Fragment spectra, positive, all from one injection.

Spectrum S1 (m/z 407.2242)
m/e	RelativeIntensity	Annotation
177.0879	1000	C7H9N6+
207.0984	994	C8H11N6O+
163.0722	448	C6H7N6+
135.0802	324	C9H11O+
283.1505	289
269.1351	253
333.1661	201
363.1735	164
232.0577	164
239.1247	138
-> Level 3: related to the [M+H]+ ion of a known compound, COCN(CO)c1nc(N(COC)COC)nc(N(COC)COC)n1, with +CH2O (+30.0106 Da). Ion C15H31N6O7+, neutral C15H30N6O7. The link is tentative. Elutes at 4.0 min.

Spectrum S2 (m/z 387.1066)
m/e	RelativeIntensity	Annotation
193.0492	1000	C10H9O4+
351.0855	757	C20H15O6+
326.0774	457	C18H14O6+•
150.0672	309	C9H10O2+•
201.0543	251	C12H9O3+
149.0594	241	C9H9O2+
123.0438	235	C7H7O2+
103.0540	221	C8H7+
219.0646	219	C12H11O4+
147.0437	190	C9H7O2+
-> Best formula C20H18O8 as [M+H]+; not identified further. Elutes at 4.0 min.

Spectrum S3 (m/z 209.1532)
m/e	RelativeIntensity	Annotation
151.1114	1000	C10H15O+
71.0490	558	C4H7O+
81.0697	518	C6H9+
137.0958	321	C9H13O+
209.1533	308	C13H21O2+ (precursor)
191.1425	228	C13H19O+
123.0801	210	C8H11O+
149.0958	208	C10H13O+
109.0646	187	C7H9O+
107.0853	178	C8H11+
-> The ion is C13H21O2+. Estimated probability 1.00. Elutes at 4.0 min.

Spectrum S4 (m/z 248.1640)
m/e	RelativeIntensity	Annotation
122.0961	1000	C8H12N+
81.0697	958	C6H9+
105.0696	504	C8H9+
248.1638	490	C15H22NO2+ (precursor)
109.0645	198	C7H9O+
127.0750	87	C7H11O2+
145.0856	80
202.0858	76
99.0802	50	C6H11O+
123.0995	41
-> The ion is C15H22NO2+. Estimated probability 1.00. Elutes at 4.0 min.

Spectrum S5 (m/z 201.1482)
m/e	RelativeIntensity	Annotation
113.0595	1000	C6H9O2+
109.1010	314	C8H13+
95.0854	234	C7H11+
165.1271	222	C11H17O+
81.0698	210	C6H9+
183.1375	173	C11H19O2+
165.0908	170
137.1323	167	C10H17+
147.1166	108	C11H15+
85.0646	95	C5H9O+
-> The ion is C11H21O3+. Estimated probability 1.00. Elutes at 4.1 min.

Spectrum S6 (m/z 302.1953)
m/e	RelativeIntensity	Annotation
284.1852	1000	C15H26NO4+
284.2213	500
86.0598	463	C4H8NO+
167.1427	409	C11H19O+
104.0704	320	C4H10NO2+
90.0548	316	C3H8NO2+
149.1322	271	C11H17+
185.1532	270	C11H21O2+
69.0698	190	C5H9+
256.1903	182	C14H26NO3+
-> C15H28NO5+; most likely C15H27NO5 as [M+H]+. No structure assigned. Estimated probability 0.98. Elutes at 4.1 min.

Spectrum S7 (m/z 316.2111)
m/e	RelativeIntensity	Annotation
86.0598	1000	C4H8NO+
167.1426	266	C11H19O+
149.1321	178	C11H17+
185.1532	147	C11H21O2+
316.2119	60	C16H30NO5+ (precursor)
104.0704	52	C4H10NO2+
97.0646	45	C6H9O+
83.0853	43	C6H11+
111.0802	38
95.0853	36
-> C16H30NO5+; most likely C16H29NO5 as [M+H]+. No structure assigned. Estimated probability 0.99. Elutes at 4.1 min.
Chance of each structure for C16H29NO5 [M+H]+: 0.11 O=C(O)CCCCCCCCCCC(=O)NCCCC(=O)O (in silico); 0.89 something else

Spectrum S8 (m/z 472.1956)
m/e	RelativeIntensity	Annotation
261.0905	1000	C18H13O2+
293.1166	580	C19H17O3+
85.0283	177	C4H5O2+
262.0938	125
278.0930	99
127.0387	87	C6H7O3+
294.1199	76
243.0797	73	C18H11O+
145.0491	64	C6H9O4+
163.0598	57	C6H11O5+
-> C25H30NO8+; most likely C25H26O8 as [M+NH4]+. No structure assigned. Likely class: Benzene and substituted derivatives. Estimated probability 0.98. Elutes at 4.1 min.
Chance of each structure for C25H26O8 [M+NH4]+: 0.10 Methyl-terfestatin A, COc1c(OC2OC(CO)C(O)C(O)C2O)c(-c2ccccc2)cc(O)c1-c1ccccc1; 0.03 COc1c(-c2ccccc2)cc(OC2OC(CO)C(O)C(O)C2O)c(-c2ccccc2)c1O (in silico); 0.87 something else

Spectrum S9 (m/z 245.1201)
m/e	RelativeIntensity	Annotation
167.0885	1000	C10H15S+
227.1094	594	C12H19O2S+
245.1202	401	C12H21O3S+ (precursor)
127.0573	295	C7H11S+
133.1009	189	C10H13+
165.0729	156	C10H13S+
105.0697	130	C8H9+
97.0104	120	C5H5S+
93.0697	112	C7H9+
111.0261	103	C6H7S+
-> The ion is C12H21O3S+. Estimated probability 0.99. Elutes at 4.1 min.

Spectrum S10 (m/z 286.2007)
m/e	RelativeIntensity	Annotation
137.1322	1000	C10H17+
95.0853	722	C7H11+
286.2007	659	C15H28NO4+ (precursor)
113.0594	535	C6H9O2+
151.1478	526	C11H19+
86.0598	484	C4H8NO+
81.0697	465	C6H9+
165.1270	444	C11H17O+
125.0958	380	C8H13O+
109.1010	373	C8H13+
-> The ion is C15H28NO4+. Estimated probability 1.00. Elutes at 4.1 min.

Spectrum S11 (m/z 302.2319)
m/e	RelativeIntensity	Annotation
284.2213	1000	C16H30NO3+
86.0598	751	C4H8NO+
104.0704	544	C4H10NO2+
163.1477	267	C12H19+
181.1583	233	C12H21O+
69.0698	202	C5H9+
111.0802	179	C7H11O+
121.1009	160
107.0853	133	C8H11+
97.1010	118	C7H13+
-> C16H32NO4+; most likely C16H31NO4 as [M+H]+. No structure assigned. Likely class: Carboxylic acids and derivatives. Estimated probability 0.98. Elutes at 4.1 min.

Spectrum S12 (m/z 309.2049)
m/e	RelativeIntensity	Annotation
125.0959	1000	C8H13O+
123.0802	343	C8H11O+
309.2094	277
291.1949	258	C18H27O3+
273.1843	194	C18H25O2+
95.0853	107	C7H11+
133.1009	103	C10H13+
107.0853	102	C8H11+
81.0697	75	C6H9+
69.0698	72	C5H9+
-> The ion is C18H29O4+. Estimated probability 1.00. Elutes at 4.1 min.

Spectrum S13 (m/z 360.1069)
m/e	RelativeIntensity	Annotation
177.0542	1000	C10H9O3+
145.0281	326	C9H5O2+
166.0495	170	C8H8NO3+
178.0576	64
117.0332	26
-> The ion is C18H18NO7+. Estimated probability 0.97. Elutes at 4.1 min.

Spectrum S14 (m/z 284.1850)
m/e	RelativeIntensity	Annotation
149.1321	1000	C11H17+
86.0598	455	C4H8NO+
109.1009	376	C8H13+
104.0703	301	C4H10NO2+
121.1009	292
255.1697	257
177.1270	234	C12H17O+
107.0853	221	C8H11+
167.1426	218	C11H19O+
69.0698	182	C5H9+
-> The ion is C15H26NO4+. Estimated probability 1.00. Elutes at 4.1 min.

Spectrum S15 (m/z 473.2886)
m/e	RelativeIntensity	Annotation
437.2674	1000	C28H37O4+
393.2413	606	C26H33O3+
419.2573	380	C28H35O3+
225.1269	232	C16H17O+
455.2753	225
243.1376	176	C16H19O2+
438.2708	173
411.2520	159	C26H35O4+
173.0959	136	C12H13O+
107.0852	135	C8H11+
-> The ion is C28H41O6+. Estimated probability 1.00. Elutes at 4.1 min.

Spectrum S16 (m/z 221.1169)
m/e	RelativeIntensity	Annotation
175.1113	1000	C12H15O+
147.1165	730	C11H15+
221.1160	627	C13H17O3+ (precursor)
137.0595	560	C8H9O2+
105.0697	543	C8H9+
161.1321	453
121.0645	421	C8H9O+
203.0689	343
119.0853	340	C9H11+
107.0853	278	C8H11+
-> The ion is C13H17O3+. Estimated probability 1.00. Elutes at 4.2 min.

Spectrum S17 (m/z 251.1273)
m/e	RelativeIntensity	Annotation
95.0489	1000	C6H7O+
165.0543	702	C9H9O3+
201.0753	619
137.0595	444	C8H9O2+
183.0648	443	C9H11O4+
139.0751	226	C8H11O2+
67.0542	206	C5H7+
109.0646	197	C7H9O+
251.1271	195	C14H19O4+ (precursor)
232.1691	159
-> C14H19O4+; most likely C14H18O4 as [M+H]+. No structure assigned. Estimated probability 0.96. Elutes at 4.2 min.

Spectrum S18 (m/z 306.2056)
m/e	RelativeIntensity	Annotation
122.0961	1000	C8H12N+
105.0697	911	C8H9+
288.1951	443	C18H26NO2+
149.0958	236	C10H13O+
107.0853	197	C8H11+
95.0853	175	C7H11+
121.1009	168
306.2053	164	C18H28NO3+ (precursor)
167.1062	140	C10H15O2+
81.0697	131	C6H9+
-> Level 3: related to FA 11:1;O amide of phenethylamine, with +O -CH2 (+1.9793 Da). Ion C18H28NO3+, neutral C18H27NO3. Treat the relationship as a lead only. Elutes at 4.2 min.

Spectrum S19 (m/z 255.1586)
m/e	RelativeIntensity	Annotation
237.1480	1000	C14H21O3+
167.0699	460	C9H11O3+
139.0751	339	C8H11O2+
120.0805	276
169.0855	137	C9H13O3+
237.1827	106
255.1566	93	C14H23O4+ (precursor)
238.1505	83
69.0698	79	C5H9+
181.0855	79	C10H13O3+
-> Best formula C14H22O4 as [M+H]+; not identified further. Elutes at 4.2 min.

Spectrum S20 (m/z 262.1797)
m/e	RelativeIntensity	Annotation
244.1691	1000	C16H22NO+
105.0697	740	C8H9+
122.0961	342	C8H12N+
148.0753	281	C9H10NO+
97.1010	177	C7H13+
262.1800	94	C16H24NO2+ (precursor)
245.1731	85
81.0697	81	C6H9+
95.0854	80	C7H11+
55.0545	72	C4H7+
-> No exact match. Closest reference: 3-hydroxynonanoyl phenethylamine, CCCCCCC(O)CC(=O)NCCc1ccccc1 ([M+H]+ 278.2115), shifted by -16.0313 (-CH4). Likely C16H23NO2, observed as [M+H]+. The link is tentative. Elutes at 4.2 min.

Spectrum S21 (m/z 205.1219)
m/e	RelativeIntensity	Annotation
145.1009	1000	C11H13+
105.0697	644	C8H9+
205.1215	558	C13H17O2+ (precursor)
187.1114	453	C13H15O+
85.0282	431	C4H5O2+
159.1165	331	C12H15+
131.0853	297	C10H11+
117.0696	292	C9H9+
107.0853	159	C8H11+
188.0338	155
-> The ion is C13H17O2+. Estimated probability 1.00. Elutes at 4.2 min.

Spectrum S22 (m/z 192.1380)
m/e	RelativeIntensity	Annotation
105.0697	1000	C8H9+
122.0962	792	C8H12N+
192.1379	213	C12H18NO+ (precursor)
71.0491	83	C4H7O+
106.0730	46
174.0539	39
123.0996	30
107.0489	22
-> C12H18NO+; most likely C12H17NO as [M+H]+. No structure assigned. Estimated probability 0.95. Elutes at 4.2 min.
Chance of each structure for C12H17NO [M+H]+: 0.30 N-Phenethylisobutyramide, CC(C)C(=O)NCCc1ccccc1; 0.17 C4 0 N-Acyl 2-phenylethylamine, CCCC(=O)NCCc1ccccc1; 0.53 something else

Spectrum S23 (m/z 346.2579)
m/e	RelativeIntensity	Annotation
311.2214	1000	C18H31O4+
211.1689	927	C13H23O2+
193.1584	518
293.2108	493	C18H29O3+
86.0599	355
275.2000	346	C18H27O2+
127.1115	340	C8H15O+
302.2319	333	C16H32NO4+
107.0854	298	C8H11+
155.1064	293	C9H15O2+
-> The ion is C18H36NO5+. Estimated probability 0.96. Elutes at 4.2 min.

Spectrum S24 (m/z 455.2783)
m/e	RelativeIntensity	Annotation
123.1166	1000	C9H15+
455.2798	778	C28H39O5+ (precursor)
337.1789	669	C22H25O3+
245.0627	538
437.2668	438	C28H37O4+
81.0697	376	C6H9+
413.2674	325	C26H37O4+
269.1169	289	C17H17O3+
95.0854	254	C7H11+
281.1532	240	C19H21O2+
-> The ion is C28H39O5+. Estimated probability 1.00. Elutes at 4.2 min.

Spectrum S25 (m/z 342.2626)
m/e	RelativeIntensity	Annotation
95.0853	1000	C7H11+
127.1114	875	C8H15O+
289.2153	819	C19H29O2+
165.1270	653	C11H17O+
107.0853	604	C8H11+
147.1164	588	C11H15+
307.2254	536	C19H31O3+
277.2155	482	C18H29O2+
109.1010	456	C8H13+
211.1320	410	C12H19O3+
-> The ion is C19H36NO4+. Estimated probability 1.00. Elutes at 4.3 min.

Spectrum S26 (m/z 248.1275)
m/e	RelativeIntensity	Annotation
99.0802	1000	C6H11O+
127.0751	857	C7H11O2+
122.0961	523	C8H12N+
105.0696	274	C8H9+
145.0645	263	C10H9O+
189.1633	70
57.0336	62	C3H5O+
128.0783	28
100.0835	27
123.0996	24
-> The ion is C14H18NO3+. Estimated probability 0.96. Elutes at 4.3 min.

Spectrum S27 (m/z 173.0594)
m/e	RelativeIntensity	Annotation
173.0592	1000	C11H9O2+ (precursor)
145.0644	421	C10H9O+
117.0695	341	C9H9+
131.0488	149	C9H7O+
155.0599	105
115.0539	47	C9H7+
103.0540	47	C8H7+
150.0137	32
146.0685	28
118.0727	19
-> The ion is C11H9O2+. Estimated probability 1.00. Elutes at 4.3 min.

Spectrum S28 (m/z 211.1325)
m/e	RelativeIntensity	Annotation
211.1318	1000	C12H19O3+ (precursor)
133.1009	689	C10H13+
151.1114	425	C10H15O+
193.1219	342	C12H17O2+
57.0701	305	C4H9+
147.1165	250	C11H15+
165.1270	173	C11H17O+
69.0698	161	C5H9+
155.0699	156	C8H11O3+
109.0646	141	C7H9O+
-> Neutral formula C12H18O3 ([M+H]+); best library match Jasmonic acid, SMILES CCC=CCC1C(=O)CCC1CC(=O)O. No standard was run, so an isomer is possible. Belongs to Fatty Acyls. Co-elutes with S25, which gives this ion as a fragment: possibly formed in the source. Elutes at 4.3 min.

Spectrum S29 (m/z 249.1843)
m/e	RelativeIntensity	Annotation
99.0802	1000	C6H11O+
127.0750	807	C7H11O2+
122.0961	519
189.1633	439	C14H21+
105.0696	367	C8H9+
249.1857	327	C16H25O2+ (precursor)
109.1009	169	C8H13+
106.0730	113
123.0996	106
128.0784	106
-> C16H25O2+; most likely C16H24O2 as [M+H]+. No structure assigned. Estimated probability 0.90. Elutes at 4.3 min.

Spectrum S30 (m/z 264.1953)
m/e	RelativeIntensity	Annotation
246.1846	1000	C16H24NO+
105.0697	492	C8H9+
122.0961	443	C8H12N+
247.1880	104
148.0753	80	C9H10NO+
97.1010	49	C7H13+
264.1949	30	C16H26NO2+ (precursor)
57.0701	27	C4H9+
125.0958	23	C8H13O+
55.0544	22	C4H7+
-> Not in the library, but it fragments like 3-hydroxynonanoyl phenethylamine (CCCCCCC(O)CC(=O)NCCc1ccccc1) offset by -14.0157 = -CH2. Likely C16H25NO2, observed as [M+H]+. Likely change: one CH2 fewer (demethylated form or lower homolog). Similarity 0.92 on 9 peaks. Elutes at 4.3 min.

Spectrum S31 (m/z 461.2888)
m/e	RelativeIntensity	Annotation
301.1790	1000	C19H25O3+
443.2777	354	C27H39O5+
283.1685	274	C19H23O2+
265.1582	271
461.2889	229	C27H41O6+ (precursor)
285.1842	196	C19H25O2+
85.0646	170	C5H9O+
149.0957	163	C10H13O+
425.2671	148	C27H37O4+
113.0594	134	C6H9O2+
-> The ion is C27H41O6+. Estimated probability 1.00. Elutes at 4.3 min.

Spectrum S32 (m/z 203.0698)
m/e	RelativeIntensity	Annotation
203.0697	1000	C12H11O3+ (precursor)
171.0435	146	C11H7O2+
143.0488	133	C10H7O+
115.0539	108	C9H7+
160.0514	89	C10H8O2+•
175.0749	80	C11H11O2+
188.0463	76	C11H8O3+•
144.0804	69
161.0592	45	C10H9O2+
147.0800	31	C10H11O+
-> The ion is C12H11O3+. Estimated probability 1.00. Elutes at 4.4 min.

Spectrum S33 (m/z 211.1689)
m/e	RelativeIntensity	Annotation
71.0490	1000	C4H7O+
83.0489	945	C5H7O+
57.0700	567	C4H9+
137.0958	567	C9H13O+
85.0646	542	C5H9O+
109.1010	228	C8H13+
55.0544	204	C4H7+
67.0542	116	C5H7+
81.0697	94	C6H9+
133.1009	90	C10H13+
-> C13H23O2+; most likely C13H22O2 as [M+H]+. No structure assigned. Estimated probability 0.81. Elutes at 4.4 min.

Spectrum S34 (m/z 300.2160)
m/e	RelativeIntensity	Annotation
137.1322	1000	C10H17+
300.2162	719	C16H30NO4+ (precursor)
95.0853	665	C7H11+
81.0697	524	C6H9+
165.1270	477	C11H17O+
125.0958	405	C8H13O+
163.0386	370
109.1010	299	C8H13+
201.1480	263	C11H21O3+
113.0594	257	C6H9O2+
-> The ion is C16H30NO4+. Estimated probability 0.99. Elutes at 4.4 min.

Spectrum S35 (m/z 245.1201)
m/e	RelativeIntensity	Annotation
105.0697	1000	C8H9+
227.1094	840	C12H19O2S+
245.1198	718	C12H21O3S+ (precursor)
181.1041	691	C11H17S+
122.0961	548
97.0105	292	C5H5S+
149.1322	284	C11H17+
111.0260	233	C6H7S+
199.1145	192	C11H19OS+
93.0697	174	C7H9+
-> Tentative composition C12H21O3S+. Estimated probability 0.78. Elutes at 4.4 min.

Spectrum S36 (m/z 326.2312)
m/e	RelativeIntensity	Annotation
149.1321	1000	C11H17+
173.0593	280	C11H9O2+
195.1376	264	C12H19O2+
121.1009	119
93.0697	88	C7H9+
107.0853	84	C8H11+
81.0697	78	C6H9+
79.0541	65	C6H7+
86.0962	63	C5H12N+
95.0853	56	C7H11+
-> The ion is C18H32NO4+. Estimated probability 1.00. Elutes at 4.4 min.

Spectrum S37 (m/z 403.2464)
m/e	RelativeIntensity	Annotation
385.2362	1000	C24H33O4+
357.2413	382	C23H33O3+
85.0646	348	C5H9O+
367.2256	308	C24H31O3+
137.0959	230	C9H13O+
95.0853	205	C7H11+
287.1638	187	C18H23O3+
339.2308	153	C23H31O2+
386.2398	148
81.0697	147	C6H9+
-> The ion is C24H35O5+. Likely class: Steroids and steroid derivatives. Estimated probability 1.00. Elutes at 4.5 min.

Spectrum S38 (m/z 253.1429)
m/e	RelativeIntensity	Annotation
253.1425	1000	C14H21O4+ (precursor)
125.0958	821	C8H13O+
69.0698	699	C5H9+
97.0646	565	C6H9O+
235.1322	458	C14H19O3+
201.0752	452
165.0541	413	C9H9O3+
137.0594	334	C8H9O2+
139.0750	291	C8H11O2+
183.0647	275	C9H11O4+
-> C14H21O4+; most likely C14H20O4 as [M+H]+. No structure assigned. Estimated probability 0.96. Elutes at 4.5 min.
Chance of each structure for C14H20O4 [M+H]+: 0.10 4-hydroxy-3,5-dimethyl-5-[(E)-3-oxooct-6-enyl]furan-2-one, CC=CCCC(=O)CCC1(C)OC(=O)C(C)=C1O; 0.90 something else

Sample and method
Sample origin: Alternaria
MS platform: Q Exactive
Preparation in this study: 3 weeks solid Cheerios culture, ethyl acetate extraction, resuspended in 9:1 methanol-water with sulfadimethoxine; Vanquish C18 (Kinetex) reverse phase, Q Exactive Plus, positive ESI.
Extract: ethyl acetate
Method: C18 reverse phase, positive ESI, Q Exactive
Time: 3 weeks
Material: fungal culture extract
Dataset: Chemical and Genetic Fungal Diversity
